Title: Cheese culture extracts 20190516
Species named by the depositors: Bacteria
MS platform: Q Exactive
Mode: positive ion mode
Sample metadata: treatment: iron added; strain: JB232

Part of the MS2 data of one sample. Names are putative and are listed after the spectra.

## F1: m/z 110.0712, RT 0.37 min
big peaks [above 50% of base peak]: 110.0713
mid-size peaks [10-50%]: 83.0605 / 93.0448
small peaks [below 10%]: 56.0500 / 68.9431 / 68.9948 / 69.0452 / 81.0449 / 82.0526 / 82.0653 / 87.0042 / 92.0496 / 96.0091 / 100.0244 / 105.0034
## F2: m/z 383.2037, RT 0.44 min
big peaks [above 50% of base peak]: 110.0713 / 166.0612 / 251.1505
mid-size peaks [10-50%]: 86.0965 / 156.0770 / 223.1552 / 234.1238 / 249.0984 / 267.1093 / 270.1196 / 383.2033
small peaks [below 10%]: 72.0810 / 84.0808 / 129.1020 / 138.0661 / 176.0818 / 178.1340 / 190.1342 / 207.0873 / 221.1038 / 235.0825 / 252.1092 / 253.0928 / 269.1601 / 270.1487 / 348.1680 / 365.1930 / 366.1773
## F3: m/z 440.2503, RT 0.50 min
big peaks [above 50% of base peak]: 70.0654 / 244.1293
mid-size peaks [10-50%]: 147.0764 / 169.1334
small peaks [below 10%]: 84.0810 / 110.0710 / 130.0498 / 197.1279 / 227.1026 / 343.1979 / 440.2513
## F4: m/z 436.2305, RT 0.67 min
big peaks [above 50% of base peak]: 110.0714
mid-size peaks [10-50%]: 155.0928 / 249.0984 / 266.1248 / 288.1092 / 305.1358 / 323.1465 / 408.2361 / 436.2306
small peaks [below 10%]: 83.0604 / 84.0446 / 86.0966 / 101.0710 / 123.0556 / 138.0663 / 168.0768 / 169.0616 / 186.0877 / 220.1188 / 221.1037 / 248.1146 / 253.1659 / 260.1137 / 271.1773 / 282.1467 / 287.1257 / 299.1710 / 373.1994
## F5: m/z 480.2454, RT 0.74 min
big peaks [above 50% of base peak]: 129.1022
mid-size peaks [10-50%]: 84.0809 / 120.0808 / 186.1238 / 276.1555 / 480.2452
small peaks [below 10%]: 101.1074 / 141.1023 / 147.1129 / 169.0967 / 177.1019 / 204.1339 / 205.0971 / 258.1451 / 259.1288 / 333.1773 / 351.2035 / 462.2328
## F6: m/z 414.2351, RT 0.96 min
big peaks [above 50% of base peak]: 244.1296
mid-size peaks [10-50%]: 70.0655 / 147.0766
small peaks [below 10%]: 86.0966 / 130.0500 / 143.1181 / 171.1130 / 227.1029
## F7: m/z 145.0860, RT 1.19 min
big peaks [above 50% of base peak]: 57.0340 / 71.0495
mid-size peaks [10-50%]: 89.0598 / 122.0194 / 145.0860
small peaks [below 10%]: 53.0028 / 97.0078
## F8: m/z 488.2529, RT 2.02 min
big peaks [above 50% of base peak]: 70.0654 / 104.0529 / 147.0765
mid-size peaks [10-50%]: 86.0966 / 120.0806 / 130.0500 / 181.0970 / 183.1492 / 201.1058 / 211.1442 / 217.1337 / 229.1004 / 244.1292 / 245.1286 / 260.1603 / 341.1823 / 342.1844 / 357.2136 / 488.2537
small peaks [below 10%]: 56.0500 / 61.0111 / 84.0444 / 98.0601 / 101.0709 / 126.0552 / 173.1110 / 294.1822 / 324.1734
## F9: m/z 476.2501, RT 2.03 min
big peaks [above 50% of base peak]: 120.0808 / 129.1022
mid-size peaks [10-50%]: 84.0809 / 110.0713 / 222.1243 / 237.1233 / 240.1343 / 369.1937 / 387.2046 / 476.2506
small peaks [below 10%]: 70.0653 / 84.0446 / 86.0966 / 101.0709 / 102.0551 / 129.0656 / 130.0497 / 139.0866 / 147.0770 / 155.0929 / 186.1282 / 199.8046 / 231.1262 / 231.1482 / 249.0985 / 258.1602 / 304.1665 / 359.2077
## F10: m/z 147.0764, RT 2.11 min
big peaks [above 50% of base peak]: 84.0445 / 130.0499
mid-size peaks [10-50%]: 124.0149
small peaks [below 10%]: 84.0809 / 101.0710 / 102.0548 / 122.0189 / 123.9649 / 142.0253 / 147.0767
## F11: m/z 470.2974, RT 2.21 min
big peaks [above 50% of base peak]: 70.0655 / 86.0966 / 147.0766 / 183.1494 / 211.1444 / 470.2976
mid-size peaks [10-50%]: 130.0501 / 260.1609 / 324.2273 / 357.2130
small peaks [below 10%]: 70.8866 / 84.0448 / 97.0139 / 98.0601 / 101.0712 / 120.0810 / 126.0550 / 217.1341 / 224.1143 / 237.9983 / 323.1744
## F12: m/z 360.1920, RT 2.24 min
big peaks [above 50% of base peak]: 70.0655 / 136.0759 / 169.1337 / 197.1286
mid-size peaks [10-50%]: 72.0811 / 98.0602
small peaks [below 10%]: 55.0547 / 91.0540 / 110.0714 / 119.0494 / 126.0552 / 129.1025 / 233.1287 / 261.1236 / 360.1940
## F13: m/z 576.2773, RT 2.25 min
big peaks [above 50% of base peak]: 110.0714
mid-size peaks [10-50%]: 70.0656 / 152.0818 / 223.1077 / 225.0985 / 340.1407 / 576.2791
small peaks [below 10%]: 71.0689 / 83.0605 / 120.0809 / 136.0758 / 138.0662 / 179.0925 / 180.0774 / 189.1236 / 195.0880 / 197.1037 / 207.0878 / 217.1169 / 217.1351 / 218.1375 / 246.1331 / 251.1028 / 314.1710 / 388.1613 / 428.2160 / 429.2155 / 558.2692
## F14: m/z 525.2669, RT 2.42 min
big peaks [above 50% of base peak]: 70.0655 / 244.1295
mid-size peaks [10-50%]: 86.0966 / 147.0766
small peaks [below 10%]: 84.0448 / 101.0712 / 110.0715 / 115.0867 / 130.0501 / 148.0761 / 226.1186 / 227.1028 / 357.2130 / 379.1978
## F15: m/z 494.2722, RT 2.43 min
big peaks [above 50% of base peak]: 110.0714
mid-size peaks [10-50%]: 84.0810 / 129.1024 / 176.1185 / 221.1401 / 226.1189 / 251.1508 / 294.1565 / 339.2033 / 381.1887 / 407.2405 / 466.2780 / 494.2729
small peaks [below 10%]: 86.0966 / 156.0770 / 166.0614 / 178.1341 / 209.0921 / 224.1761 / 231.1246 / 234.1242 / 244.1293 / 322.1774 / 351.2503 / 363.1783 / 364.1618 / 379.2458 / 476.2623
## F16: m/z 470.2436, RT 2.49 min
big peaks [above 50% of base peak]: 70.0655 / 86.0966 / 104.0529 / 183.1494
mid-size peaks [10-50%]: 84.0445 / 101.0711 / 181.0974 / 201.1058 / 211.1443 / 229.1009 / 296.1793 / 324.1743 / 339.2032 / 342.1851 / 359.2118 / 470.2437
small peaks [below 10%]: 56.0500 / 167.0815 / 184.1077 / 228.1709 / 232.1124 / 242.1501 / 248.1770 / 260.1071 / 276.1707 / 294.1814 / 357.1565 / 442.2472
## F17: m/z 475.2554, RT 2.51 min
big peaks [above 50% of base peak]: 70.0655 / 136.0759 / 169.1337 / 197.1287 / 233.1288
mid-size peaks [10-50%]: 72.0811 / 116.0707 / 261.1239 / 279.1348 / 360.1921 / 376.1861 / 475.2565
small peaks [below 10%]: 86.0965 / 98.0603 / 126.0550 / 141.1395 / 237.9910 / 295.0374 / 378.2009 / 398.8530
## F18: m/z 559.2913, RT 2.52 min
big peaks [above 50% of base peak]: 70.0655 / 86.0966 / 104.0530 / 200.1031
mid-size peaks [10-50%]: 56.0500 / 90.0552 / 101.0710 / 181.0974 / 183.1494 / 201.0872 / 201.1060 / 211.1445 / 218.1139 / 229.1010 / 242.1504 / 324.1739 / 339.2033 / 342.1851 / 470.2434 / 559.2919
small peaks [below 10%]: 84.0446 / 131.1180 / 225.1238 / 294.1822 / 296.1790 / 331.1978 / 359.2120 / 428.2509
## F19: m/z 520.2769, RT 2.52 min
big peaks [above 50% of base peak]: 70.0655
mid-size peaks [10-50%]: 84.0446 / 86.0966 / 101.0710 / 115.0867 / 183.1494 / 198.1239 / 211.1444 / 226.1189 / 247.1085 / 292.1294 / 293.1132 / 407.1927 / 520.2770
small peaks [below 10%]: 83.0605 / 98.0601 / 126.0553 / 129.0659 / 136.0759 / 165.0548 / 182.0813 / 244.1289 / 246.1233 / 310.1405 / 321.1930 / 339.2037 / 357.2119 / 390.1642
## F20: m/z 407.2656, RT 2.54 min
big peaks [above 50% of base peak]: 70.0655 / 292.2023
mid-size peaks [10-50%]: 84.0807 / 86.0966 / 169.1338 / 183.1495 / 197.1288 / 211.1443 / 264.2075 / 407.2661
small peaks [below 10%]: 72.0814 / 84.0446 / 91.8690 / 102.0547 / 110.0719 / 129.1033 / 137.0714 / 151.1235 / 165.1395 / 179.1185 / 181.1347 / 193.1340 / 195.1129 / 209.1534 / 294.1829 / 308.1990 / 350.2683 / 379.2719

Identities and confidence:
F1 (110.0712): The ion is C5H8N3+.
Peak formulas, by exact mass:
  56.0500 C3H6N+ (C2H2N2 lost)
  81.0449 C4H5N2+ (CH3N lost)
  83.0605 C4H7N2+ (HCN lost)
  93.0448 C5H5N2+ (NH3 lost)
  110.0713 C5H8N3+ (precursor)
F2 (383.2037): Ion C16H27N6O5+; neutral C16H26N6O5, RDBE 7; structure open.
Peak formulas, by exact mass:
  84.0808 C5H10N+
  86.0965 C5H12N+
  110.0713 C5H8N3+
  138.0661 C6H8N3O+
  156.0770 C6H10N3O2+
  166.0612 C7H8N3O2+
  178.1340 C10H16N3+
  190.1342 C11H16N3+ (C5H11N3O5 lost)
  221.1038 C10H13N4O2+ (C6H14N2O3 lost)
  223.1552 C11H19N4O+ (C5H8N2O4 lost)
  234.1238 C12H16N3O2+ (C4H11N3O3 lost)
  249.0984 C11H13N4O3+ (C5H14N2O2 lost)
  251.1505 C12H19N4O2+ (C4H8N2O3 lost)
  252.1092 C10H14N5O3+ (C6H13NO2 lost)
  253.0928 C10H13N4O4+ (C6H14N2O lost)
  267.1093 C11H15N4O4+ (C5H12N2O lost)
  270.1196 C10H16N5O4+ (C6H11NO lost)
  365.1930 C16H25N6O4+ (H2O lost)
  366.1773 C16H24N5O5+ (NH3 lost)
  383.2033 C16H27N6O5+ (precursor)
F3 (440.2503): Likely formula C20H33N5O6 ([M+H]+, ion C20H34N5O6+).
Peak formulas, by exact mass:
  70.0654 C4H8N+
  130.0498 C5H8NO3+
  147.0764 C5H11N2O3+
  169.1334 C9H17N2O+
  197.1279 C10H17N2O2+
  227.1026 C10H15N2O4+
  244.1293 C10H18N3O4+ (C10H16N2O2 lost)
  440.2513 C20H34N5O6+ (precursor)
Ranked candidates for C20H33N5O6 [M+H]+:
  CC(C)C(NC(=O)C1CCCN1)C(=O)N1CCCC1C(=O)NC(CCC(N)=O)C(=O)O (in silico): 22%
  something else: 78%
F4 (436.2305): Likely formula C19H29N7O5 ([M+H]+, ion C19H30N7O5+).
Peak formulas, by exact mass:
  86.0966 C5H12N+
  110.0714 C5H8N3+
  155.0928 C6H11N4O+
  186.0877 C7H12N3O3+
  221.1037 C10H13N4O2+
  248.1146 C11H14N5O2+ (C8H16N2O3 lost)
  249.0984 C11H13N4O3+ (C8H17N3O2 lost)
  266.1248 C11H16N5O3+ (C8H14N2O2 lost)
  287.1257 C13H15N6O2+ (C6H15NO3 lost)
  288.1092 C13H14N5O3+ (C6H16N2O2 lost)
  299.1710 C13H23N4O4+ (C6H7N3O lost)
  305.1358 C13H17N6O3+ (C6H13NO2 lost)
  323.1465 C13H19N6O4+ (C6H11NO lost)
  408.2361 C18H30N7O4+ (CO lost)
  436.2306 C19H30N7O5+ (precursor)
F5 (480.2454): Likely formula C22H33N5O7 ([M+H]+, ion C22H34N5O7+).
Peak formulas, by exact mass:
  84.0809 C5H10N+
  120.0808 C8H10N+
  129.1022 C6H13N2O+
  186.1238 C8H16N3O2+
  276.1555 C11H22N3O5+
  333.1773 C13H25N4O6+ (C9H9NO lost)
  480.2452 C22H34N5O7+ (precursor)
Ranked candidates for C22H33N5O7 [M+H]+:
  NCCCCC(NC(=O)CNC(=O)C(N)Cc1ccccc1)C(=O)NC(CCC(=O)O)C(=O)O (in silico): 18%
  something else: 82%
F6 (414.2351): Likely formula C18H31N5O6 ([M+H]+, ion C18H32N5O6+).
Peak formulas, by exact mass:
  70.0655 C4H8N+
  86.0966 C5H12N+
  130.0500 C5H8NO3+
  143.1181 C7H15N2O+
  147.0766 C5H11N2O3+
  227.1029 C10H15N2O4+ (C8H17N3O2 lost)
  244.1296 C10H18N3O4+ (C8H14N2O2 lost)
Ranked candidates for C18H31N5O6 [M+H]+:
  CC(C)CC(NC(=O)CN)C(=O)N1CCCC1C(=O)NC(CCC(N)=O)C(=O)O (in silico): 6%
  CCC(C)C(NC(=O)CN)C(=O)N1CCCC1C(=O)NC(CCC(N)=O)C(=O)O (in silico): 5%
  something else: 89%
F7 (145.0860): The ion is C7H13O3+.
Peak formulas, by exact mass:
  57.0340 C3H5O+ (C4H8O2 lost)
  71.0495 C4H7O+ (C3H6O2 lost)
  89.0598 C4H9O2+ (C3H4O lost)
  145.0860 C7H13O3+ (precursor)
Ranked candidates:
  1-butyrylglycerol, CCCC(=O)OCC(O)CO as [M+H-H2O]+: 30%
  [(2R)-oxiran-2-yl]methyl butanoate, CCCC(=O)OCC1CO1 as [M+H]+: 5%
  something else: 65%
F8 (488.2529): Likely formula C21H37N5O6S ([M+H]+, ion C21H38N5O6S+). Likely class: Polypeptides.
Peak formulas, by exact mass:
  56.0500 C3H6N+
  70.0654 C4H8N+
  86.0966 C5H12N+
  104.0529 C4H10NS+
  120.0806 C8H10N+
  130.0500 C5H8NO3+
  147.0765 C5H11N2O3+
  181.0970 C9H13N2O2+
  183.1492 C10H19N2O+
  201.1058 C9H17N2OS+
  211.1442 C11H19N2O2+
  217.1337 C13H17N2O+
  244.1292 C10H18N3O4+
  245.1286 C14H17N2O2+
  260.1603 C11H22N3O4+
  294.1822 C15H24N3O3+ (C6H14N2O3S lost)
  341.1823 C15H25N4O5+ (C6H13NOS lost)
  342.1844 C16H28N3O3S+ (C5H10N2O3 lost)
  357.2136 C16H29N4O5+ (C5H9NOS lost)
  488.2537 C21H38N5O6S+ (precursor)
Ranked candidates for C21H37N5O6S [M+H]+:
  CCC(C)C(NC(=O)C1CCCN1C(=O)C(N)CCSC)C(=O)NC(CCC(N)=O)C(=O)O (in silico): 9%
  CSCCC(N)C(=O)N1CCCC1C(=O)NC(CC(C)C)C(=O)NC(CCC(N)=O)C(=O)O (in silico): 3%
  something else: 88%
F9 (476.2501): The ion is C23H34N5O6+.
Peak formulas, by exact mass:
  84.0446 C4H6NO+
  84.0809 C5H10N+
  102.0551 C4H8NO2+
  110.0713 C5H8N3+
  120.0808 C8H10N+
  129.1022 C6H13N2O+
  139.0866 C7H11N2O+
  155.0929 C6H11N4O+
  222.1243 C11H16N3O2+
  237.1233 C12H17N2O3+
  240.1343 C11H18N3O3+
  249.0985 C11H13N4O3+
  304.1665 C16H22N3O3+ (C7H12N2O3 lost)
  359.2077 C19H27N4O3+ (C4H7NO3 lost)
  476.2506 C23H34N5O6+ (precursor)
F10 (147.0764): C5H10N2O3, seen as [M+H]+. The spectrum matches Glutamine, N=C(O)CCC(N)C(=O)O (MSI level 2).
Peak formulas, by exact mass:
  84.0445 C4H6NO+ (CH5NO2 lost)
  101.0710 C4H9N2O+ (CH2O2 lost)
  102.0548 C4H8NO2+ (CH3NO lost)
  130.0499 C5H8NO3+ (NH3 lost)
  147.0767 C5H11N2O3+ (precursor)
F11 (470.2974): Likely formula C22H39N5O6 ([M+H]+, ion C22H40N5O6+).
Peak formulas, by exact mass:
  70.0655 C4H8N+
  84.0448 C4H6NO+
  86.0966 C5H12N+
  98.0601 C5H8NO+
  101.0712 C4H9N2O+
  126.0550 C6H8NO2+
  130.0501 C5H8NO3+
  147.0766 C5H11N2O3+
  183.1494 C10H19N2O+
  211.1444 C11H19N2O2+
  260.1609 C11H22N3O4+
  357.2130 C16H29N4O5+ (C6H11NO lost)
  470.2976 C22H40N5O6+ (precursor)
F12 (360.1920): Likely formula C19H25N3O4 ([M+H]+, ion C19H26N3O4+).
Peak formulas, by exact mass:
  70.0655 C4H8N+
  72.0811 C4H10N+
  98.0602 C5H8NO+
  126.0552 C6H8NO2+
  136.0759 C8H10NO+
  169.1337 C9H17N2O+ (C10H9NO3 lost)
  197.1286 C10H17N2O2+ (C9H9NO2 lost)
  233.1287 C13H17N2O2+ (C6H9NO2 lost)
  261.1236 C14H17N2O3+ (C5H9NO lost)
  360.1940 C19H26N3O4+ (precursor)
Ranked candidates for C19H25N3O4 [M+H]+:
  CC(C)C1NC(=O)C2CCCN2C(=O)C(Cc2ccc(O)cc2)NC1=O (in silico): 16%
  something else: 84%
F13 (576.2773): Likely formula C26H37N7O8 ([M+H]+, ion C26H38N7O8+). Likely class: Polypeptides.
Peak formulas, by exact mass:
  70.0656 C4H8N+
  110.0714 C5H8N3+
  136.0758 C8H10NO+
  152.0818 C7H10N3O+
  180.0774 C8H10N3O2+
  195.0880 C8H11N4O2+
  197.1037 C8H13N4O2+
  207.0878 C9H11N4O2+
  223.1077 C11H15N2O3+
  225.0985 C9H13N4O3+
  340.1407 C17H18N5O3+
  558.2692 C26H36N7O7+ (H2O lost)
  576.2791 C26H38N7O8+ (precursor)
F14 (525.2669): The ion is C23H37N6O8+. Likely class: Polypeptides.
Peak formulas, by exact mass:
  70.0655 C4H8N+
  86.0966 C5H12N+
  130.0501 C5H8NO3+
  147.0766 C5H11N2O3+
  227.1028 C10H15N2O4+
  244.1295 C10H18N3O4+
F15 (494.2722): Likely formula C22H35N7O6 ([M+H]+, ion C22H36N7O6+).
Peak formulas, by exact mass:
  84.0810 C5H10N+
  86.0966 C5H12N+
  110.0714 C5H8N3+
  129.1024 C6H13N2O+
  156.0770 C6H10N3O2+
  166.0614 C7H8N3O2+
  176.1185 C10H14N3+
  178.1341 C10H16N3+
  209.0921 C10H13N2O3+
  224.1761 C12H22N3O+
  226.1189 C10H16N3O3+
  231.1246 C12H15N4O+
  234.1242 C12H16N3O2+
  244.1293 C10H18N3O4+
  251.1508 C12H19N4O2+
  294.1565 C13H20N5O3+
  339.2033 C16H27N4O4+ (C6H9N3O2 lost)
  363.1783 C16H23N6O4+ (C6H13NO2 lost)
  364.1618 C16H22N5O5+ (C6H14N2O lost)
  379.2458 C18H31N6O3+ (C4H5NO3 lost)
  381.1887 C16H25N6O5+ (C6H11NO lost)
  407.2405 C19H31N6O4+ (C3H5NO2 lost)
  466.2780 C21H36N7O5+ (CO lost)
  476.2623 C22H34N7O5+ (H2O lost)
  494.2729 C22H36N7O6+ (precursor)
F16 (470.2436): Likely formula C21H35N5O5S ([M+H]+, ion C21H36N5O5S+).
Peak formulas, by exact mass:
  56.0500 C3H6N+
  70.0655 C4H8N+
  84.0445 C4H6NO+
  86.0966 C5H12N+
  101.0711 C4H9N2O+
  104.0529 C4H10NS+
  167.0815 C8H11N2O2+
  181.0974 C9H13N2O2+
  183.1494 C10H19N2O+
  184.1077 C8H14N3O2+
  201.1058 C9H17N2OS+
  211.1443 C11H19N2O2+
  228.1709 C11H22N3O2+
  242.1501 C11H20N3O3+
  276.1707 C15H22N3O2+ (C6H14N2O3S lost)
  294.1814 C15H24N3O3+ (C6H12N2O2S lost)
  296.1793 C15H26N3OS+ (C6H10N2O4 lost)
  324.1743 C16H26N3O2S+ (C5H10N2O3 lost)
  339.2032 C16H27N4O4+ (C5H9NOS lost)
  342.1851 C16H28N3O3S+ (C5H8N2O2 lost)
  359.2118 C16H31N4O3S+ (C5H5NO2 lost)
  470.2437 C21H36N5O5S+ (precursor)
F17 (475.2554): Likely formula C24H34N4O6 ([M+H]+, ion C24H35N4O6+).
Peak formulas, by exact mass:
  70.0655 C4H8N+
  72.0811 C4H10N+
  98.0603 C5H8NO+
  116.0707 C5H10NO2+
  126.0550 C6H8NO2+
  136.0759 C8H10NO+
  169.1337 C9H17N2O+
  197.1287 C10H17N2O2+
  233.1288 C13H17N2O2+
  261.1239 C14H17N2O3+
  279.1348 C14H19N2O4+ (C10H16N2O2 lost)
  360.1921 C19H26N3O4+ (C5H9NO2 lost)
  376.1861 C19H26N3O5+ (C5H9NO lost)
  475.2565 C24H35N4O6+ (precursor)
Ranked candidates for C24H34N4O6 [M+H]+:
  CC(C)C(N)C(=O)N1CCCC1C(=O)NC(Cc1ccc(O)cc1)C(=O)N1CCCC1C(=O)O (in silico): 23%
  something else: 77%
F18 (559.2913): Likely formula C24H42N6O7S ([M+H]+, ion C24H43N6O7S+).
Peak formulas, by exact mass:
  56.0500 C3H6N+
  70.0655 C4H8N+
  84.0446 C4H6NO+
  86.0966 C5H12N+
  90.0552 C3H8NO2+
  101.0710 C4H9N2O+
  104.0530 C4H10NS+
  131.1180 C6H15N2O+
  181.0974 C9H13N2O2+
  183.1494 C10H19N2O+
  200.1031 C8H14N3O3+
  201.0872 C8H13N2O4+
  201.1060 C9H17N2OS+
  211.1445 C11H19N2O2+
  218.1139 C8H16N3O4+
  225.1238 C11H17N2O3+
  242.1504 C11H20N3O3+
  294.1822 C15H24N3O3+
  296.1790 C15H26N3OS+
  324.1739 C16H26N3O2S+
  331.1978 C14H27N4O5+
  339.2033 C16H27N4O4+
  342.1851 C16H28N3O3S+
  428.2509 C19H34N5O6+ (C5H9NOS lost)
  470.2434 C21H36N5O5S+ (C3H7NO2 lost)
  559.2919 C24H43N6O7S+ (precursor)
Ranked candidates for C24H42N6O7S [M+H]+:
  CCC(C)C(NC(=O)C1CCCN1C(=O)C(N)CCSC)C(=O)NC(CCC(N)=O)C(=O)NC(C)C(=O)O: 29%
  CSCCC(N)C(=O)N1CCCC1C(=O)NC(CC(C)C)C(=O)NC(CCC(N)=O)C(=O)NC(C)C(=O)O (in silico): 5%
  something else: 66%
F19 (520.2769): Likely formula C25H37N5O7 ([M+H]+, ion C25H38N5O7+).
Peak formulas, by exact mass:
  70.0655 C4H8N+
  84.0446 C4H6NO+
  86.0966 C5H12N+
  98.0601 C5H8NO+
  101.0710 C4H9N2O+
  115.0867 C5H11N2O+
  136.0759 C8H10NO+
  182.0813 C9H12NO3+
  183.1494 C10H19N2O+
  198.1239 C9H16N3O2+
  211.1444 C11H19N2O2+
  226.1189 C10H16N3O3+
  247.1085 C13H15N2O3+
  292.1294 C14H18N3O4+
  293.1132 C14H17N2O5+
  310.1405 C14H20N3O5+
  339.2037 C16H27N4O4+ (C9H11NO3 lost)
  407.1927 C19H27N4O6+ (C6H11NO lost)
  520.2770 C25H38N5O7+ (precursor)
F20 (407.2656): The ion is C21H35N4O4+.
Peak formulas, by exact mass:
  70.0655 C4H8N+
  72.0814 C4H10N+
  84.0446 C4H6NO+
  84.0807 C5H10N+
  86.0966 C5H12N+
  110.0719 C5H8N3+
  137.0714 C7H9N2O+
  151.1235 C9H15N2+
  165.1395 C10H17N2+
  169.1338 C9H17N2O+
  183.1495 C10H19N2O+
  197.1288 C10H17N2O2+
  209.1534 C13H21O2+ (C8H14N4O2 lost)
  211.1443 C11H19N2O2+ (C10H16N2O2 lost)
  264.2075 C15H26N3O+ (C6H9NO3 lost)
  292.2023 C16H26N3O2+ (C5H9NO2 lost)
  379.2719 C20H35N4O3+ (CO lost)
  407.2661 C21H35N4O4+ (precursor)
